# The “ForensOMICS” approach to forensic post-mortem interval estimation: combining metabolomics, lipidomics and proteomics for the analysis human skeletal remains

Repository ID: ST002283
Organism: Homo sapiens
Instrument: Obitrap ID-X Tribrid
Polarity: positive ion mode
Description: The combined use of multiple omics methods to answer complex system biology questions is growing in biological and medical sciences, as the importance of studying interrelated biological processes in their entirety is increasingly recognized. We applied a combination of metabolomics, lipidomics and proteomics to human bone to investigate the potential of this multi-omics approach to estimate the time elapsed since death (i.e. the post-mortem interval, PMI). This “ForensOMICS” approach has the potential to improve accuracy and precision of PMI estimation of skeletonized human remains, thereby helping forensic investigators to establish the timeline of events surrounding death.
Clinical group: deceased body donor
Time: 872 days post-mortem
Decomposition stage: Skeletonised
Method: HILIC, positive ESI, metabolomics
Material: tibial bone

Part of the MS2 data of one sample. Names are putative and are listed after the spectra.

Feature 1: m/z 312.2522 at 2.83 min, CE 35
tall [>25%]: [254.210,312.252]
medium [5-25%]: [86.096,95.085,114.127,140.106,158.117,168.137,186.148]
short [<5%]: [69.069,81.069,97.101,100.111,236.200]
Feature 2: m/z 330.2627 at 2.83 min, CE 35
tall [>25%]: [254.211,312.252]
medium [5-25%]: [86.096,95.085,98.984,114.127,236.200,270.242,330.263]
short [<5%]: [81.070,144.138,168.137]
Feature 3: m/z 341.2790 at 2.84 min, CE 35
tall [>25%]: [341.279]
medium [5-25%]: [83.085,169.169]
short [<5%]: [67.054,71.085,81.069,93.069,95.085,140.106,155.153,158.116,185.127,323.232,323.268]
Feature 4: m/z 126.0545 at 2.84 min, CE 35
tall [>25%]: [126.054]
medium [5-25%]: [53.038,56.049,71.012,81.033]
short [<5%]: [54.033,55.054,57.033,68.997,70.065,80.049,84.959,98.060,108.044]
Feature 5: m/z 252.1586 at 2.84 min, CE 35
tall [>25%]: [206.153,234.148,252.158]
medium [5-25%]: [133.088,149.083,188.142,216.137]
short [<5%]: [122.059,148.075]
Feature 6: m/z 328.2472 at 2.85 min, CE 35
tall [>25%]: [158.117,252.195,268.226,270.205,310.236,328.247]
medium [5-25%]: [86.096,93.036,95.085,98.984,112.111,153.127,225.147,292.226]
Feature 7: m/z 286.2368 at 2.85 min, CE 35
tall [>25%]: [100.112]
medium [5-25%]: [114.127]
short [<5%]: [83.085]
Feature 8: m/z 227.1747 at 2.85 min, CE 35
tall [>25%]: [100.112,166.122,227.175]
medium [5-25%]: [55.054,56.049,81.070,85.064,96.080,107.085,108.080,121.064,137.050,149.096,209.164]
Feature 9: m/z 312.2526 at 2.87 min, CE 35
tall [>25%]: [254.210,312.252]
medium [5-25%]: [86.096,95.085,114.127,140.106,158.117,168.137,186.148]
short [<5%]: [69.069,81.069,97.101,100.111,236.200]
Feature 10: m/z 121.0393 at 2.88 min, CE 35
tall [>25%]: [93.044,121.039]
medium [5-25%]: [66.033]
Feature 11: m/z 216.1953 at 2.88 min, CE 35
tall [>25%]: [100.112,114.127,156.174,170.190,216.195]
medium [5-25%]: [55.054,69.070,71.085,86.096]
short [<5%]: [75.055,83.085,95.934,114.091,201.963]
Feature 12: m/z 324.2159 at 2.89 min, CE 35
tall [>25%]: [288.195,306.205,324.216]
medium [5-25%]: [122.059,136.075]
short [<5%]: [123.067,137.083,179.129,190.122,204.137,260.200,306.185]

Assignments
1 (312.2522): Composition C18H34NO3+; not identified further.
Peaks: m/z 69.069 C5H9+ | m/z 81.069 C6H9+ | m/z 86.096 C5H12N+ | m/z 95.085 C7H11+ | m/z 97.101 C7H13+ | m/z 100.111 C6H14N+ | m/z 114.127 C7H16N+ (C11H18O3 lost) | m/z 140.106 C8H14NO+ (C10H20O2 lost) | m/z 158.117 C8H16NO2+ (C10H18O lost) | m/z 168.137 C10H18NO+ (C8H16O2 lost) | m/z 186.148 C10H20NO2+ (C8H14O lost) | m/z 236.200 C15H26NO+ (C3H8O2 lost) | m/z 254.210 C15H28NO2+ (C3H6O lost) | m/z 312.252 C18H34NO3+ (precursor)
2 (330.2627): C18H36NO4+; most likely C18H35NO4 as [M+H]+. No structure assigned.
Peaks: m/z 86.096 C5H12N+ | m/z 95.085 C7H11+ | m/z 114.127 C7H16N+ | m/z 144.138 C8H18NO+ (C10H18O3 lost) | m/z 236.200 C15H26NO+ (C3H10O3 lost) | m/z 254.211 C15H28NO2+ (C3H8O2 lost) | m/z 270.242 C16H32NO2+ (C2H4O2 lost) | m/z 312.252 C18H34NO3+ (H2O lost) | m/z 330.263 C18H36NO4+ (precursor)
3 (341.2790): Composition C19H37N2O3+; not identified further.
Peaks: m/z 67.054 C5H7+ | m/z 71.085 C5H11+ | m/z 81.069 C6H9+ | m/z 83.085 C6H11+ | m/z 93.069 C7H9+ | m/z 95.085 C7H11+ | m/z 140.106 C8H14NO+ | m/z 155.153 C9H19N2+ (C10H18O3 lost) | m/z 158.116 C8H16NO2+ (C11H21NO lost) | m/z 169.169 C10H21N2+ (C9H16O3 lost) | m/z 185.127 C9H17N2O2+ (C10H20O lost) | m/z 323.268 C19H35N2O2+ (H2O lost) | m/z 341.279 C19H37N2O3+ (precursor)
4 (126.0545): C6H8NO2+; most likely C6H7NO2 as [M+H]+. No structure assigned.
Ranked candidates for C6H7NO2 [M+H]+: 2-methyl-4H-1,4-oxazepin-5-one, CC1=CNC(=O)C=CO1: 6% | Cc1occc(=O)c1N (in silico): 4% | Cc1c(N)occc1=O (in silico): 3% | none of these: 87%
Peaks: m/z 53.038 C4H5+ (C2H3NO2 lost) | m/z 54.033 C3H4N+ (C3H4O2 lost) | m/z 55.054 C4H7+ (C2HNO2 lost) | m/z 56.049 C3H6N+ (C3H2O2 lost) | m/z 57.033 C3H5O+ (C3H3NO lost) | m/z 68.997 C3HO2+ (C3H7N lost) | m/z 70.065 C4H8N+ (C2O2 lost) | m/z 71.012 C3H3O2+ (C3H5N lost) | m/z 80.049 C5H6N+ (CH2O2 lost) | m/z 81.033 C5H5O+ (CH3NO lost) | m/z 98.060 C5H8NO+ (CO lost) | m/z 108.044 C6H6NO+ (H2O lost) | m/z 126.054 C6H8NO2+ (precursor)
5 (252.1586): C14H22NO3+; most likely C14H21NO3 as [M+H]+. No structure assigned.
Ranked candidates for C14H21NO3 [M+H]+: CC(C)CC(NCCc1ccc(O)cc1)C(=O)O: 10% | 8-(5-hydroxy-6-methyl-2-pyridinyl)octanoic acid, Cc1nc(CCCCCCCC(=O)O)ccc1O: 6% | 2-[(2-hydroxy-2-phenylethyl)amino]-4-methylpentanoic acid, CC(C)CC(NCC(O)c1ccccc1)C(=O)O: 5% | none of these: 79%
Peaks: m/z 122.059 C7H8NO+ (C7H14O2 lost) | m/z 148.075 C9H10NO+ (C5H12O2 lost) | m/z 149.083 C9H11NO+• | m/z 188.142 C13H18N+ (CH2O2 + H2O lost) | m/z 206.153 C13H20NO+ (CH2O2 lost) | m/z 216.137 C14H18NO+ (2 H2O lost) | m/z 234.148 C14H20NO2+ (H2O lost) | m/z 252.158 C14H22NO3+ (precursor)
6 (328.2472): C18H34NO4+; most likely C18H33NO4 as [M+H]+. No structure assigned.
Peaks: m/z 86.096 C5H12N+ | m/z 95.085 C7H11+ | m/z 112.111 C7H14N+ | m/z 153.127 C10H17O+ (C8H17NO3 lost) | m/z 158.117 C8H16NO2+ (C10H18O2 lost) | m/z 225.147 C13H21O3+ (C5H13NO lost) | m/z 252.195 C15H26NO2+ (C3H8O2 lost) | m/z 268.226 C16H30NO2+ (C2H4O2 lost) | m/z 270.205 C15H28NO3+ (C3H6O lost) | m/z 292.226 C18H30NO2+ (2 H2O lost) | m/z 310.236 C18H32NO3+ (H2O lost) | m/z 328.247 C18H34NO4+ (precursor)
7 (286.2368): Composition C16H32NO3+; not identified further.
Peaks: m/z 100.112 C6H14N+ (C10H18O3 lost) | m/z 114.127 C7H16N+ (C9H16O3 lost)
8 (227.1747): Ion formula probably C12H23N2O2+.
Peaks: m/z 55.054 C4H7+ (C8H16N2O2 lost) | m/z 56.049 C3H6N+ (C9H17NO2 lost) | m/z 81.070 C6H9+ (C6H14N2O2 lost) | m/z 85.064 C5H9O+ (C7H14N2O lost) | m/z 96.080 C6H10N+ (C6H13NO2 lost) | m/z 100.112 C6H14N+ (C6H9NO2 lost) | m/z 107.085 C8H11+ (C4H12N2O2 lost) | m/z 108.080 C7H10N+ (C5H13NO2 lost) | m/z 121.064 C8H9O+ (C4H14N2O lost) | m/z 149.096 C10H13O+ (C2H10N2O lost) | m/z 166.122 C10H16NO+ (C2H7NO lost) | m/z 209.164 C12H21N2O+ (H2O lost) | m/z 227.175 C12H23N2O2+ (precursor)
9 (312.2526): Composition C18H34NO3+; not identified further.
Peaks: m/z 69.069 C5H9+ | m/z 81.069 C6H9+ | m/z 86.096 C5H12N+ | m/z 95.085 C7H11+ | m/z 97.101 C7H13+ | m/z 100.111 C6H14N+ | m/z 114.127 C7H16N+ (C11H18O3 lost) | m/z 140.106 C8H14NO+ (C10H20O2 lost) | m/z 158.117 C8H16NO2+ (C10H18O lost) | m/z 168.137 C10H18NO+ (C8H16O2 lost) | m/z 186.148 C10H20NO2+ (C8H14O lost) | m/z 236.200 C15H26NO+ (C3H8O2 lost) | m/z 254.210 C15H28NO2+ (C3H6O lost) | m/z 312.252 C18H34NO3+ (precursor)
10 (121.0393): Composition C6H5N2O+; not identified further.
Ranked candidates for C6H6N2O2 [M+H-H2O]+: Urocanic acid, O=C(O)C=Cc1cnc[nH]1: 30% | none of these: 70%
Peaks: m/z 66.033 C4H4N+ (C2HNO lost) | m/z 93.044 C5H5N2+ (CO lost) | m/z 121.039 C6H5N2O+ (precursor)
11 (216.1953): C12H26NO2+; most likely C12H25NO2 as [M+H]+. No structure assigned. Likely class: Carboxylic acids and derivatives.
Peaks: m/z 55.054 C4H7+ (C8H19NO2 lost) | m/z 69.070 C5H9+ (C7H17NO2 lost) | m/z 71.085 C5H11+ (C7H15NO2 lost) | m/z 83.085 C6H11+ (C6H15NO2 lost) | m/z 86.096 C5H12N+ (C7H14O2 lost) | m/z 100.112 C6H14N+ (C6H12O2 lost) | m/z 114.091 C6H12NO+ (C6H14O lost) | m/z 114.127 C7H16N+ (C5H10O2 lost) | m/z 156.174 C10H22N+ (C2H4O2 lost) | m/z 170.190 C11H24N+ (CH2O2 lost) | m/z 216.195 C12H26NO2+ (precursor)
12 (324.2159): C18H30NO4+; most likely C18H29NO4 as [M+H]+. No structure assigned.
Peaks: m/z 122.059 C7H8NO+ | m/z 136.075 C8H10NO+ (C10H20O3 lost) | m/z 204.137 C13H18NO+ (C5H12O3 lost) | m/z 288.195 C18H26NO2+ (2 H2O lost) | m/z 306.205 C18H28NO3+ (H2O lost) | m/z 324.216 C18H30NO4+ (precursor)
